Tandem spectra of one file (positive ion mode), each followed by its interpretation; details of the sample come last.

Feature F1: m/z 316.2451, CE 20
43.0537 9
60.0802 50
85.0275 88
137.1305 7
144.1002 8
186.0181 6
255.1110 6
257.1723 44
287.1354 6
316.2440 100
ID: CAR 10:0, C17H33NO4, [M+H]+; acylcarnitine by its class-specific fragments. RT 9.4 min.

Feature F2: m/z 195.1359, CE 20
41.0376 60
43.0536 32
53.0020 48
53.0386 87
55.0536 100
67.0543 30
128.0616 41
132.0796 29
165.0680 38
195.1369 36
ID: Ion formula C12H19O2+; adduct and structure open. RT 9.2 min.

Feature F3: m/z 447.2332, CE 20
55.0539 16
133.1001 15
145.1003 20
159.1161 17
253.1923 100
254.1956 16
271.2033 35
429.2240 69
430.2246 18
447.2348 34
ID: Ion formula C25H35O7+; adduct and structure open. Class: Steroids and steroid derivatives. RT 9.4 min.

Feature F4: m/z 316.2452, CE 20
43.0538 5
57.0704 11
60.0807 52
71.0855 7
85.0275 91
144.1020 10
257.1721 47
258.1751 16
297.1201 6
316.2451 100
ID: Lipid: CAR 10:0 (C17H33NO4, [M+H]+). RT 9.3 min.

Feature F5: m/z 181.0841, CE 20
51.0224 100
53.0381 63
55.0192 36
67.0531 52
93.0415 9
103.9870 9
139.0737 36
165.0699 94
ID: Ion formula C10H13O3+; adduct and structure open. RT 9.5 min.
Possible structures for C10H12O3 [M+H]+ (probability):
6-((1'S,2'R)-2'-propyloxiran-1-yl)-2H-pyran-2-one, CCCC1OC1c1cccc(=O)o1: 8%
Gibepyrone E, Cc1ccc(C2(C)OC2C)oc1=O: 6%
CC1CC(=O)c2c(CO)coc2C1: 5%
not listed: 81%

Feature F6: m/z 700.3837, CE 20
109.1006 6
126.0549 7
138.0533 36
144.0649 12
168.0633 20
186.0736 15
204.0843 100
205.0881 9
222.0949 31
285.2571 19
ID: Ion formula C35H58NO13+; adduct and structure open. RT 9.2 min.

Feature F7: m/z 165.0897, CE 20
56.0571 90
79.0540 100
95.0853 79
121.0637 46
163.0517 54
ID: Ion formula C10H13O2+; adduct and structure open. RT 9.5 min.

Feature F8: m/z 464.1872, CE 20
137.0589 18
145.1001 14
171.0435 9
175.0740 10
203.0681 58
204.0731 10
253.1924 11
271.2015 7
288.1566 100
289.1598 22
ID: Likely formula C23H29NO9 ([M+H]+, ion C23H30NO9+). RT 9.5 min.
Possible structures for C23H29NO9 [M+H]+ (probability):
COc1cc(C=CC=CC(=O)N2CCCCC2)ccc1OC1OC(C(=O)O)C(O)C(O)C1O (in silico): 19%
not listed: 81%

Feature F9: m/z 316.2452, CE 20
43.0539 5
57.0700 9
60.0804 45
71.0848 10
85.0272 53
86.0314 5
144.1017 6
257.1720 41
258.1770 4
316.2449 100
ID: acylcarnitine; CAR 10:0; C17H33NO4; [M+H]+. Branching and the place of the chain on the backbone are not determined. RT 9.4 min.

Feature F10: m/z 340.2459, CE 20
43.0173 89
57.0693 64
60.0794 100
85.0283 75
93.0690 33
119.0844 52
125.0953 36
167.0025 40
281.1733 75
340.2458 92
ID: Fragments are those of a acylcarnitine. Mass fits CAR 12:2, C19H33NO4, as [M+H]+. The chain is known only by its carbons and double bonds. RT 9.6 min.

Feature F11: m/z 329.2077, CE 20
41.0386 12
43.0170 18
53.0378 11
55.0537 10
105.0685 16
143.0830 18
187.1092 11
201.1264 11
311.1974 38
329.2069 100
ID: Ion formula C21H29O3+; adduct and structure open. RT 9.2 min.
Possible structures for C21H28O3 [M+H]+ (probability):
Segesterone, C=C1CC2C3CCC4=CC(=O)CCC4C3CCC2(C)C1(O)C(C)=O: 23%
CC(=O)C1(O)CCC2C3C=CC4=CC(=O)CCC4(C)C3CCC21C: 10%
CC(=O)C1CCC2(O)C3C=CC4=CC(=O)CCC4(C)C3CCC12C: 5%
not listed: 62%

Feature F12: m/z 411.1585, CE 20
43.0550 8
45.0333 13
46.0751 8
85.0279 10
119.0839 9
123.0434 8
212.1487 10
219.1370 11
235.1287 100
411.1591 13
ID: Ion formula C18H28NaO9+; adduct and structure open. Another ion of the same compound would help confirm this. RT 9.3 min.

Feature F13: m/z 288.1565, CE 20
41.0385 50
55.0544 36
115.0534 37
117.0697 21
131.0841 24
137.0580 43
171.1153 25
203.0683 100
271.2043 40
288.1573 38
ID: Ion formula C17H22NO3+; adduct and structure open. RT 9.4 min.

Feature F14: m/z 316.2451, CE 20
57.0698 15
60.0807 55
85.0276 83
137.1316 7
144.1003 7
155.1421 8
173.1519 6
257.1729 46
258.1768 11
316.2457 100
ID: acylcarnitine; CAR 10:0; C17H33NO4; [M+H]+. RT 9.3 min.

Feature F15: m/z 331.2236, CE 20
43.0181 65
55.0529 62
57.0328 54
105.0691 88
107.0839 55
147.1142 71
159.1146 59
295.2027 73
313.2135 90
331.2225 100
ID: Ion formula C21H31O3+; adduct and structure open. RT 9.3 min.
Possible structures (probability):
CC12CCC(O)CC1CCC1C2C(O)CC2(C)C1CCC2(O)C(=O)CO as [M+H-2H2O]+: 6%
16,17-Epoxypregnenolone, CC(=O)C12OC1CC1C3CC=C4CC(O)CCC4(C)C3CCC12C as [M+H]+: 4%
CC(=O)C1(O)CCC2C3CCC4CC(O)CCC4(C)C3C(=O)CC21C as [M+H-H2O]+: 4%
not listed: 86%

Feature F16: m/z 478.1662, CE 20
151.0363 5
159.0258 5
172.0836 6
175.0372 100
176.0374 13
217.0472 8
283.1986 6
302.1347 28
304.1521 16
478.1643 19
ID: Unassigned. RT 9.3 min.

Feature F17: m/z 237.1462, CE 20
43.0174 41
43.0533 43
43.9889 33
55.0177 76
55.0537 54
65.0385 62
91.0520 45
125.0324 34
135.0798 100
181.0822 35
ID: Ion formula C14H21O3+; adduct and structure open. RT 9.5 min.

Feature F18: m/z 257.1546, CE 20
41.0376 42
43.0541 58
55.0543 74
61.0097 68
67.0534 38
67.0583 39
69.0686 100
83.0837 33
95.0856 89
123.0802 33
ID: Ion formula C14H25O2S+; adduct and structure open. Another ion of the same compound would help confirm this. RT 9.4 min.

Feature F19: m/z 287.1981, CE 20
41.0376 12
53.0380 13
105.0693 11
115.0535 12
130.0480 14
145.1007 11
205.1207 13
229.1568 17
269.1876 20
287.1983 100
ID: Ion formula C19H27O2+; adduct and structure open. RT 9.6 min.
Possible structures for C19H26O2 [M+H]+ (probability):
CC12CCCC1C1CCC3C=CC(=O)C(=O)C3(C)C1CC2: 8%
CC12CCCC1C1CCC3=CC(=O)C(O)=CC3(C)C1CC2: 7%
CC12CCCC1C1CC=C3C(=O)C(=O)CCC3(C)C1CC2: 4%
CC12CCC3C(CCC4CCCCC43C)C1=CC(=O)C2=O: 3%
not listed: 78%

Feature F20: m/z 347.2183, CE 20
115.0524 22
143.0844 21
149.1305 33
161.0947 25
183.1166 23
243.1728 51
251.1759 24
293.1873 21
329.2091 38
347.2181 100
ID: Ion formula C21H31O4+; adduct and structure open. RT 9.2 min.

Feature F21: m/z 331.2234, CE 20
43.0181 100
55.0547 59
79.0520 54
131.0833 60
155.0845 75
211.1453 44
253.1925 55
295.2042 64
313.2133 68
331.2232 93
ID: Ion formula C21H31O3+; adduct and structure open. RT 9.3 min.

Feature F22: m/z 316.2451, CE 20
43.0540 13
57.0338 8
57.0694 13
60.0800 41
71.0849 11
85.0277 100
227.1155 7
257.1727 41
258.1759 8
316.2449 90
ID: Lipid: CAR 10:0 (C17H33NO4, [M+H]+). RT 9.4 min.

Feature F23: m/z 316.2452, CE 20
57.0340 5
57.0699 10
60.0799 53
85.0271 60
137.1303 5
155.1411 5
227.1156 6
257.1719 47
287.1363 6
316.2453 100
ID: Fragments are those of a acylcarnitine. Mass fits CAR 10:0, C17H33NO4, as [M+H]+. The spectrum gives chain length, not branching or attachment site. RT 9.3 min.

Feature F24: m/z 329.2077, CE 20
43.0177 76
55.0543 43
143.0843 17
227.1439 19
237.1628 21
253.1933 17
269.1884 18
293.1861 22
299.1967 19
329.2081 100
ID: Ion formula C21H29O3+; adduct and structure open. RT 9.2 min.
Possible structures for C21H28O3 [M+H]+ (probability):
Nomegestrol, CC(=O)C1(O)CCC2C3C=C(C)C4=CC(=O)CCC4C3CCC21C: 23%
CC12CCC3C4CCC(=O)C=C4CCC3C1CCC21CCC(=O)O1: 13%
Segesterone, C=C1CC2C3CCC4=CC(=O)CCC4C3CCC2(C)C1(O)C(C)=O: 9%
not listed: 55%

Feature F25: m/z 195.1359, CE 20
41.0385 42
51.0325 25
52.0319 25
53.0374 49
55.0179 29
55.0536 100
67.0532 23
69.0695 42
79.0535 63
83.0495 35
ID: Ion formula C12H19O2+; adduct and structure open. RT 9.3 min.

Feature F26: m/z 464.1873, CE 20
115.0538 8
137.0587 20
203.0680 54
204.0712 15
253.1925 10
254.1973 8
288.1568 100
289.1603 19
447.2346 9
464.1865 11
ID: Likely formula C23H29NO9 ([M+H]+, ion C23H30NO9+). Class: Organooxygen compounds. RT 9.5 min.
Possible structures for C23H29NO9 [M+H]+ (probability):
COc1cc(C=CC=CC(=O)N2CCCCC2)ccc1OC1OC(C(=O)O)C(O)C(O)C1O (in silico): 19%
not listed: 81%

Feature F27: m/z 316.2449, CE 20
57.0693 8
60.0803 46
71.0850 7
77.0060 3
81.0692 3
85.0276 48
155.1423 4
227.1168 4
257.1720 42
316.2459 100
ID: Fragments are those of a acylcarnitine. Mass fits CAR 10:0, C17H33NO4, as [M+H]+. RT 9.3 min.

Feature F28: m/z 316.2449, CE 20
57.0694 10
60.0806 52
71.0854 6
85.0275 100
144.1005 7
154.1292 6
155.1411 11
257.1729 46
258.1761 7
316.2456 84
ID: Lipid: CAR 10:0 (C17H33NO4, [M+H]+). RT 9.3 min.

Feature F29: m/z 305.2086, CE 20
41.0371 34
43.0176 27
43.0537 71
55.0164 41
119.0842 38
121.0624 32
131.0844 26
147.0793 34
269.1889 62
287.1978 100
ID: Ion formula C19H29O3+; adduct and structure open. RT 9.6 min.

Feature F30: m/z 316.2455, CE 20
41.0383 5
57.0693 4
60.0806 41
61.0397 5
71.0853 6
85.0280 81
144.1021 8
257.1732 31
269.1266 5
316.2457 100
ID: Fragments are those of a acylcarnitine. Mass fits CAR 10:0, C17H33NO4, as [M+H]+. RT 9.4 min.

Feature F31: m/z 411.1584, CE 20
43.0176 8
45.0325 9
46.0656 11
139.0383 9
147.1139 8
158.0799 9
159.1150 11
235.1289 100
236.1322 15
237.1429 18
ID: Ion formula C18H28NaO9+; adduct and structure open. Another ion of the same compound would help confirm this. RT 9.2 min.

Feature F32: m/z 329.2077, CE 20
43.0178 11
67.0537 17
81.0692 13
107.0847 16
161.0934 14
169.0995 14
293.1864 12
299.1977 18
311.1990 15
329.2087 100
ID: Ion formula C21H29O3+; adduct and structure open. RT 9.3 min.
Possible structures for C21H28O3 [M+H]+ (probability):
Nomegestrol, CC(=O)C1(O)CCC2C3C=C(C)C4=CC(=O)CCC4C3CCC21C: 25%
CC(=O)C1CCC2C3CCC4=CC(=O)CCC45COC(CC12C)C35: 4%
Segesterone, C=C1CC2C3CCC4=CC(=O)CCC4C3CCC2(C)C1(O)C(C)=O: 4%
CC(=O)C1(O)CCC2C3C=CC4=CC(=O)CCC4(C)C3CCC21C: 4%
not listed: 63%

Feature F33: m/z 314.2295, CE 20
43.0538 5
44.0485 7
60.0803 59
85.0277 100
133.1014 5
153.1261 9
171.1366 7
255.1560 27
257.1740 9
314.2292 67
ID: acylcarnitine; CAR 10:1; C17H31NO4; [M+H]+. RT 9.3 min.

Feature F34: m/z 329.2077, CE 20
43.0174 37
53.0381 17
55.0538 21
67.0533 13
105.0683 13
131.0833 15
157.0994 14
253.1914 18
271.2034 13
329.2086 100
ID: Ion formula C21H29O3+; adduct and structure open. RT 9.2 min.
Possible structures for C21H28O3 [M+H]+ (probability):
Segesterone, C=C1CC2C3CCC4=CC(=O)CCC4C3CCC2(C)C1(O)C(C)=O: 22%
CC12CC(=CO)C(=O)C=C1C=CC1C2CCC2(C)C1CCC2(C)O: 6%
6-Ketoprogesterone, CC(=O)C1CCC2C3CC(=O)C4=CC(=O)CCC4(C)C3CCC12C: 6%
CC12CCC3=C4CCC(=O)C=C4CCC3C1CCC2(O)C=CCO: 5%
not listed: 61%

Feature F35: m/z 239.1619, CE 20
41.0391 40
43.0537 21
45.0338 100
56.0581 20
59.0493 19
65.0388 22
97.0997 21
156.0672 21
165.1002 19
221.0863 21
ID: Ion formula C14H23O3+; adduct and structure open. RT 9.4 min.

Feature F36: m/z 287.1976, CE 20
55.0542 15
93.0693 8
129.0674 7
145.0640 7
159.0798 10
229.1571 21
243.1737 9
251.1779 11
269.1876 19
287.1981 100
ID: Ion formula C19H27O2+; adduct and structure open. Class: Steroids and steroid derivatives. RT 9.6 min.

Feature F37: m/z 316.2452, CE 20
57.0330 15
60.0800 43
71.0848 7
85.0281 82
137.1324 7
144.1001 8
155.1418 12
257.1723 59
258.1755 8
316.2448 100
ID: Fragments are those of a acylcarnitine. Mass fits CAR 10:0, C17H33NO4, as [M+H]+. Branching and the place of the chain on the backbone are not determined. RT 9.4 min.

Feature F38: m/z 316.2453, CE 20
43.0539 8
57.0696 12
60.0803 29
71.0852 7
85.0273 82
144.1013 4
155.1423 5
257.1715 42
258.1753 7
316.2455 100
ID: [M+H]+ of CAR 10:0, C17H33NO4 (rule-based lipid annotation). RT 9.5 min.

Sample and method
Species: Homo sapiens
Instrument: Bruker TIMS tof MS
Material: urine
Extract: FASP residue (concentrate)
Sample: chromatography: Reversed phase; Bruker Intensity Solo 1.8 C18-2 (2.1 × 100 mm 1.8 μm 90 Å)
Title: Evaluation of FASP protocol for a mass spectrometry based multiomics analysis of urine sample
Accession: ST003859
